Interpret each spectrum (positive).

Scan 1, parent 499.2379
139.0389/146 C7H7O3+
159.1158/78 C12H15+
175.1108/76 C12H15O+
189.1280/58 C13H17O+
191.1427/46 C13H19O+
203.1062/294 C13H15O2+
204.1084/45
207.1384/54 C13H19O2+
235.1333/999 C14H19O3+
236.1374/171
247.0987/70
265.1077/148 C14H17O5+
ID: Composition C28H35O8+; not identified further. Estimated probability 0.99. Eluted at 4.6 min.

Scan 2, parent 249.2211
79.0543/275 C6H7+
81.0700/503 C6H9+
83.0481/193 C5H7O+
91.0533/271 C7H7+
93.0698/194 C7H9+
95.0499/314 C6H7O+
95.0851/511 C7H11+
105.0694/351 C8H9+
107.0842/450 C8H11+
109.0638/999 C7H9O+
109.1007/647 C8H13+
119.0849/833 C9H11+
123.0801/339
123.1161/198 C9H15+
133.1010/456 C10H13+
137.0954/439 C9H13O+
139.0392/201
249.2205/343 C17H29O+ precursor
ID: Best ion formula, uncertain: C17H29O+. Estimated probability 0.79. Eluted at 4.7 min.

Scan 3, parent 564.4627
326.2478/54
344.2586/46
360.2887/44 C23H38NO2+
510.4307/81 C34H56NO2+
528.4413/999 C34H58NO3+
529.4444/342
530.4507/172
ID: Best ion formula, uncertain: C34H62NO5+. Estimated probability 0.68. Eluted at 4.8 min.

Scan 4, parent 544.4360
95.0845/38 C7H11+
122.0960/747 C8H12N+
123.0988/55
151.1478/52 C11H19+
167.1429/40 C11H19O+
290.2476/175 C19H32NO+
291.2494/38
344.2585/98 C22H34NO2+
358.2733/41 C23H36NO2+
508.4096/37
526.4234/337 C34H56NO3+
527.4292/122
544.4363/999 C34H58NO4+ precursor
ID: Composition C34H58NO4+; not identified further. Estimated probability 0.91. Eluted at 4.8 min.

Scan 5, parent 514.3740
83.0860/8 C6H11+
97.1001/8 C7H13+
111.1162/7 C8H15+
121.1003/6 C9H13+
144.1013/28 C7H14NO2+
191.1789/5 C14H23+
209.1894/85 C14H25O+
210.1922/11
218.1385/13 C10H20NO4+
236.1489/104 C10H22NO5+
237.1526/11
288.1812/12 C14H26NO5+
496.3636/45 C28H50NO6+
497.3657/14
514.3742/999 C28H52NO7+ precursor
ID: Likely formula C28H51NO7 ([M+H]+, ion C28H52NO7+). Estimated probability 0.72. Eluted at 5.0 min.

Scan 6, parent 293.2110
79.0544/328 C6H7+
81.0334/308
81.0691/351 C6H9+
91.0527/155
93.0705/185 C7H9+
95.0493/227 C6H7O+
95.0863/195 C7H11+
105.0690/157 C8H9+
107.0847/137 C8H11+
109.0646/999 C7H9O+
109.1005/182 C8H13+
119.0858/180 C9H11+
121.1001/121 C9H13+
123.0794/233
133.1010/121 C10H13+
137.0596/283
151.1123/265 C10H15O+
165.1284/218
ID: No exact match. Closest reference: FA 18:3;O ([M+H-H2O]+ 277.2162), shifted by +15.9949 (+O). Ion formula C18H29O3+. The scaffold is a hypothesis. Eluted at 5.2 min.

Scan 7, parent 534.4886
97.0643/153 C6H9O+
114.0907/74 C6H12NO+
165.1268/125 C11H17O+
184.2059/211 C12H26N+
210.2217/266 C14H28N+
262.2526/58 C18H32N+
274.2531/58 C19H32N+
315.2688/69
332.2943/74 C22H38NO+
334.3102/95 C22H40NO+
348.3264/133 C23H42NO+
428.4243/56 C30H54N+
498.4678/418 C34H60NO+
499.4721/173
500.4797/79
516.4785/999 C34H62NO2+
517.4814/392
518.4857/82
ID: Likely formula C34H63NO3 ([M+H]+, ion C34H64NO3+). Estimated probability 0.93. Eluted at 5.5 min.

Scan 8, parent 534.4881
97.0646/195 C6H9O+
109.1006/92 C8H13+
114.0909/77 C6H12NO+
121.0998/73 C9H13+
137.0947/73 C9H13O+
165.1261/116 C11H17O+
184.2056/260 C12H26N+
210.2215/303 C14H28N+
274.2527/89 C19H32N+
334.3112/115 C22H40NO+
348.3258/193 C23H42NO+
498.4673/484 C34H60NO+
499.4716/200
500.4757/79
516.4778/999 C34H62NO2+
517.4827/364
518.4868/102
531.3864/87
ID: Likely formula C34H63NO3 ([M+H]+, ion C34H64NO3+). Estimated probability 0.93. Eluted at 5.5 min.

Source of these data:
Organism: Westerdykella centenaria
Mass spectrometer: impact HD
Preparation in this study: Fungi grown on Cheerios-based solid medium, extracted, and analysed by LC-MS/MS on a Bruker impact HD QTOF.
Medium: Cheerios-based medium
Material: fungal culture extract
Dataset: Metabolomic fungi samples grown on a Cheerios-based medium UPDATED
Tags: Metabolomic, fungi, Microbes, Cheerios
